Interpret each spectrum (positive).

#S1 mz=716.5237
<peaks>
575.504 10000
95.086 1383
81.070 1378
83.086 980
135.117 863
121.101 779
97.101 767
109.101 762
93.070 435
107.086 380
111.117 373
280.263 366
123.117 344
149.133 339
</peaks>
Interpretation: Lipid: PE 34:2 (C39H74NO8P, [M+H]+). Only the total of carbons and double bonds is known. Retention time: 319 s.

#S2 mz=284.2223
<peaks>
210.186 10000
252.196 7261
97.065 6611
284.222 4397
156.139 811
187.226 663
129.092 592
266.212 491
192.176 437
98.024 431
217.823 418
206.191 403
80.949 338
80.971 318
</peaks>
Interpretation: Fragments: 252.196 C15H26NO2+, 210.186 C13H24NO+. C16H30NO3+; most likely C16H29NO3 as [M+H]+. No structure assigned. Retention time: 320 s.

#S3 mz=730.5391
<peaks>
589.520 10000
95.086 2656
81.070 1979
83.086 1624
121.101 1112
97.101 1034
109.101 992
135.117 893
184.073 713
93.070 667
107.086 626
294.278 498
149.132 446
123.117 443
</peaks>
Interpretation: Peaks explained: 589.520 C38H69O4+, 121.101 C9H13+, 97.101 C7H13+, 95.086 C7H11+, 83.086 C6H11+, 81.070 C6H9+. The ion is C40H77NO8P+. Retention time: 322 s.

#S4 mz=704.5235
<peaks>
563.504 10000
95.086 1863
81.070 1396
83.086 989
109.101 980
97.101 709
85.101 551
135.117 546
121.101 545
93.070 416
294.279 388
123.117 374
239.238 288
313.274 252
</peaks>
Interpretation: Fragments: 563.504 C36H67O4+, 95.086 C7H11+, 81.070 C6H9+. Fragments are those of a phosphatidylethanolamine. Mass fits PE 33:1, C38H74NO8P, as [M+H]+. Retention time: 322 s.

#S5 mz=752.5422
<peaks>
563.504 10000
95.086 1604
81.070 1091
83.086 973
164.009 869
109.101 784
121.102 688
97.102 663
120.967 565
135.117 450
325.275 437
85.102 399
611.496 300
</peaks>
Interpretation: Fragments: 563.504 C36H67O4+, 95.086 C7H11+, 83.086 C6H11+, 81.070 C6H9+. phosphatidylglycerol (or its isomer BMP); PG 33:1; C39H75O10P; [M+NH4]+. Only the total of carbons and double bonds is known. Retention time: 323 s.

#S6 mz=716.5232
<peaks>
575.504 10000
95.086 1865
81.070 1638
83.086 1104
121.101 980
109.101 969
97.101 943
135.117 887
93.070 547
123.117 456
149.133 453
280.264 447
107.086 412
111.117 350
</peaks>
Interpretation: Peaks explained: 575.504 C37H67O4+, 95.086 C7H11+, 81.070 C6H9+. phosphatidylethanolamine; PE 34:2; C39H74NO8P; [M+H]+. Retention time: 324 s.

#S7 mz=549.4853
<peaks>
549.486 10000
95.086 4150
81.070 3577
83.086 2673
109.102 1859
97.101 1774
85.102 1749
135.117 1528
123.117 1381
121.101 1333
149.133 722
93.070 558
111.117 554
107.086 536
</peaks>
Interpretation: Fragments: 109.102 C8H13+, 97.101 C7H13+, 95.086 C7H11+, 85.102 C6H13+, 83.086 C6H11+, 81.070 C6H9+. C35H65O4+; most likely C35H66O5 as [M+H-H2O]+. No structure assigned. Retention time: 325 s.

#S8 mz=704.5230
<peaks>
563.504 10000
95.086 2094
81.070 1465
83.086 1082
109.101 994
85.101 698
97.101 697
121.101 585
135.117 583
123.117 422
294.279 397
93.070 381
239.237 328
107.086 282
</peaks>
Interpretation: Peaks explained: 563.504 C36H67O4+, 109.101 C8H13+, 95.086 C7H11+, 85.101 C6H13+, 83.086 C6H11+, 81.070 C6H9+. PE 33:1, C38H74NO8P, [M+H]+; phosphatidylethanolamine by its class-specific fragments. Retention time: 327 s.

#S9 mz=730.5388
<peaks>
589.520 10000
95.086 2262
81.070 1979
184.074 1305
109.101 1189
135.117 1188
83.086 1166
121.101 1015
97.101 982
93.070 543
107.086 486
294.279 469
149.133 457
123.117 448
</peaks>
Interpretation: Main product ions: 589.520 C38H69O4+, 184.074 C5H15NO4P+, 95.086 C7H11+, 81.070 C6H9+. The ion is C40H77NO8P+. Class: Glycerophospholipids. Retention time: 328 s.

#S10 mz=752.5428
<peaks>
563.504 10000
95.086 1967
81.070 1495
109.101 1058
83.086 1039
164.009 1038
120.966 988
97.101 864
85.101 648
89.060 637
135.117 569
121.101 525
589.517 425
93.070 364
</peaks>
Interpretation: Main product ions: 563.504 C36H67O4+, 95.086 C7H11+. phosphatidylglycerol (or its isomer BMP); PG 33:1; C39H75O10P; [M+NH4]+. Only the total of carbons and double bonds is known. Retention time: 329 s.

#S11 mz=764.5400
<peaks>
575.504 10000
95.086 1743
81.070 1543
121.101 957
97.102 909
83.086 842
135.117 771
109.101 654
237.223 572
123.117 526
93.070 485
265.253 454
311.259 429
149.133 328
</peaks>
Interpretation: Fragment formulas: 575.504 C37H67O4+, 121.101 C9H13+, 97.102 C7H13+, 95.086 C7H11+, 83.086 C6H11+, 81.070 C6H9+. C40H79NO10P+; most likely C40H75O10P as [M+NH4]+. No structure assigned. Retention time: 329 s.

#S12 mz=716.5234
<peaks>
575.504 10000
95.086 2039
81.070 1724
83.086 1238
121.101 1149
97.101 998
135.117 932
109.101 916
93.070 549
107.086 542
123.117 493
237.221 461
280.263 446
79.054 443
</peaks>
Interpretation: Main product ions: 575.504 C37H67O4+, 95.086 C7H11+. Fragments are those of a phosphatidylethanolamine. Mass fits PE 34:2, C39H74NO8P, as [M+H]+. Retention time: 330 s.

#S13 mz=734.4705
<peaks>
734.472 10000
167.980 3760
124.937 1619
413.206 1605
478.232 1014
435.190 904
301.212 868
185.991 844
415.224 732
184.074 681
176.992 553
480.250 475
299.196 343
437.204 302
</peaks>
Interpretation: Not annotated. Retention time: 332 s.

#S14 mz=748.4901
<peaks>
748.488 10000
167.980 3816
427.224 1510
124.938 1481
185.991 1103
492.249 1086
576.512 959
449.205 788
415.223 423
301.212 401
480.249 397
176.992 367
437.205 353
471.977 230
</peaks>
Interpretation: No confident match or formula. Retention time: 334 s.

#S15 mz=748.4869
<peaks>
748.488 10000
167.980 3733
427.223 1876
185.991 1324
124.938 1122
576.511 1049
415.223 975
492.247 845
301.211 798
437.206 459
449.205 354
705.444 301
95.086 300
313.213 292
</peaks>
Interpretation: Unassigned. Retention time: 336 s.

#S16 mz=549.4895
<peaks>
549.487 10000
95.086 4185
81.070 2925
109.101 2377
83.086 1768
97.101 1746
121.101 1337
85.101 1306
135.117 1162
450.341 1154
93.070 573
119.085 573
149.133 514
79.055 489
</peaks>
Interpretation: Fragment formulas: 109.101 C8H13+, 95.086 C7H11+, 81.070 C6H9+. C35H65O4+; most likely C35H66O5 as [M+H-H2O]+. No structure assigned. Retention time: 338 s.

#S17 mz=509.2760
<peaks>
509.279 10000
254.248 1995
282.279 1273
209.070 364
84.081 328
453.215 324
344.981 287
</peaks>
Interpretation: Not annotated. Retention time: 339 s.

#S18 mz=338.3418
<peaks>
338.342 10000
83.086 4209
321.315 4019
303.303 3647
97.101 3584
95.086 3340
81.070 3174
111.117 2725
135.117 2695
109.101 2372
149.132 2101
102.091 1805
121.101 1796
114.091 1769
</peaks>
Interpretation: Fragments: 321.315 C22H41O+, 97.101 C7H13+, 95.086 C7H11+, 83.086 C6H11+. C22H44NO+; most likely C22H43NO as [M+H]+. No structure assigned. Retention time: 339 s.

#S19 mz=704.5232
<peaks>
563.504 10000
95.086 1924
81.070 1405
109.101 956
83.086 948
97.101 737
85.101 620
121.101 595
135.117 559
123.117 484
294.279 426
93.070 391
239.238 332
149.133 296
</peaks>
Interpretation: Peaks explained: 563.504 C36H67O4+, 95.086 C7H11+, 81.070 C6H9+. phosphatidylethanolamine; PE 33:1; C38H74NO8P; [M+H]+. Sum composition; the individual chains are not resolved. Retention time: 339 s.

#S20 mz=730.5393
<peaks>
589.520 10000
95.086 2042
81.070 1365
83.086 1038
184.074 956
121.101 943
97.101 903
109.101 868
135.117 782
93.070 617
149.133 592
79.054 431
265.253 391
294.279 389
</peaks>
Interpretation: Fragment formulas: 589.520 C38H69O4+, 95.086 C7H11+. The ion is C40H77NO8P+. Retention time: 340 s.

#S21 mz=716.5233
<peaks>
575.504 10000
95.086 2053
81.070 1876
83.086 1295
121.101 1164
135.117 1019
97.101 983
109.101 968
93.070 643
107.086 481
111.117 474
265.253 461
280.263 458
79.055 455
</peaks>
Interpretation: Assigned ions: 575.504 C37H67O4+, 135.117 C10H15+, 121.101 C9H13+, 95.086 C7H11+, 83.086 C6H11+, 81.070 C6H9+. Lipid: PE 34:2 (C39H74NO8P, [M+H]+). Retention time: 342 s.

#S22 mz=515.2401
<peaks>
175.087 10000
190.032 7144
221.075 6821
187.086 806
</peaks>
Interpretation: Unassigned. Retention time: 343 s.

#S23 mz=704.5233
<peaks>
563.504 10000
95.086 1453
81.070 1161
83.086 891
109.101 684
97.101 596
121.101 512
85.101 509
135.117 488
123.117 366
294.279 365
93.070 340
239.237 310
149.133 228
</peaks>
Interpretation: Fragments: 563.504 C36H67O4+, 95.086 C7H11+, 83.086 C6H11+, 81.070 C6H9+. Lipid: PE 33:1 (C38H74NO8P, [M+H]+). Only the total of carbons and double bonds is known. Retention time: 345 s.

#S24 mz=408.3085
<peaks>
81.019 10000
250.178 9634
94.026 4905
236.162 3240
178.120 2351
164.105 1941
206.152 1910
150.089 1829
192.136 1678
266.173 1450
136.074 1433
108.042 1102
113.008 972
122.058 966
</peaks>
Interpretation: Unassigned. Retention time: 346 s.

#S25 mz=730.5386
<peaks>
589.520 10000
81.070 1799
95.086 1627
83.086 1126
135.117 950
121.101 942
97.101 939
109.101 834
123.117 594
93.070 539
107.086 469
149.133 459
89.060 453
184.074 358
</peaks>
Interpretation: Assigned ions: 589.520 C38H69O4+, 81.070 C6H9+. [M+H]+ of PE 35:2, C40H76NO8P (rule-based lipid annotation). Only the total of carbons and double bonds is known. Retention time: 346 s.

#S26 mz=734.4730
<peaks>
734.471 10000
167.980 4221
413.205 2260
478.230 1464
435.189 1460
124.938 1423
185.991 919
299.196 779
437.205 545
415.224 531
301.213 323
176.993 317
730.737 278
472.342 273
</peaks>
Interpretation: Not annotated. Retention time: 347 s.

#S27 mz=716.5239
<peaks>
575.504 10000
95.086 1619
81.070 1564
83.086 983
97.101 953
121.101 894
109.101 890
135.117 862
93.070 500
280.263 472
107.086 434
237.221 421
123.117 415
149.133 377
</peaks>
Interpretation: Level 3: PE 34:2 | C39H74NO8P | [M+H]+. Only the total of carbons and double bonds is known. Retention time: 347 s.

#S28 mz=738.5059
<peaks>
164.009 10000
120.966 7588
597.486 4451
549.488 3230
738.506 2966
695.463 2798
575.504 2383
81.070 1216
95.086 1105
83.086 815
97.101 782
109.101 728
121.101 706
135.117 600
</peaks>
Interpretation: Main product ions: 695.463 C37H69NaO8P+, 575.504 C37H67O4+, 164.009 C2H8NNaO4P+. C39H74NNaO8P+; most likely C39H74NO8P as [M+Na]+. No structure assigned. Retention time: 347 s.

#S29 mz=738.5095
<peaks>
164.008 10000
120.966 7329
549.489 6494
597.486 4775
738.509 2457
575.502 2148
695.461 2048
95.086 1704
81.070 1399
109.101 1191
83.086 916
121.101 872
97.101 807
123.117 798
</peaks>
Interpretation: Fragment formulas: 575.502 C37H67O4+, 549.489 C35H65O4+, 95.086 C7H11+. Lipid: PE 36:5 (C41H72NO8P, [M+H]+). Sum composition; the individual chains are not resolved. Retention time: 348 s.

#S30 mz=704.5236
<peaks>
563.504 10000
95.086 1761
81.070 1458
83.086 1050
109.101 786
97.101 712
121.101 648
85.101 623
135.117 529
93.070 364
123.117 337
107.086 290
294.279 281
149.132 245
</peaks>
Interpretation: Main product ions: 563.504 C36H67O4+, 95.086 C7H11+, 83.086 C6H11+, 81.070 C6H9+. Lipid: PE 33:1 (C38H74NO8P, [M+H]+). Only the total of carbons and double bonds is known. Retention time: 350 s.

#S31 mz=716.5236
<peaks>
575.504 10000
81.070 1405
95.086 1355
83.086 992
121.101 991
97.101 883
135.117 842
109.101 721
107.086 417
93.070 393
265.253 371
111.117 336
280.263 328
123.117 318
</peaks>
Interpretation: Assigned ions: 575.504 C37H67O4+, 81.070 C6H9+. [M+H]+ of PE 34:2, C39H74NO8P (rule-based lipid annotation). Retention time: 352 s.

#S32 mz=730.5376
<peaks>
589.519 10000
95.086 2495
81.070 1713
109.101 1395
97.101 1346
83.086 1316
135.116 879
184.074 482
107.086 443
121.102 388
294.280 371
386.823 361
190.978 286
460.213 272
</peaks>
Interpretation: Peaks explained: 589.519 C38H69O4+, 95.086 C7H11+, 81.070 C6H9+. phosphatidylethanolamine; PE 35:2; C40H76NO8P; [M+H]+. Retention time: 355 s.

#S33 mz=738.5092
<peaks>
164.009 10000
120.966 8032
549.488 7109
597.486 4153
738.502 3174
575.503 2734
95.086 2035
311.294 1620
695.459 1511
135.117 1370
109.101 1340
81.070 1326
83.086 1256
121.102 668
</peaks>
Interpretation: Assigned ions: 575.503 C37H67O4+, 549.488 C35H65O4+, 95.086 C7H11+. Lipid: PE 36:5 (C41H72NO8P, [M+H]+). Retention time: 356 s.

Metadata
Organisms in the study include: Pseudomonas, Bacillus
Instrument: Q Exactive
Medium: LB
Time: 96 hours
Study: Pseud Bac timecourse
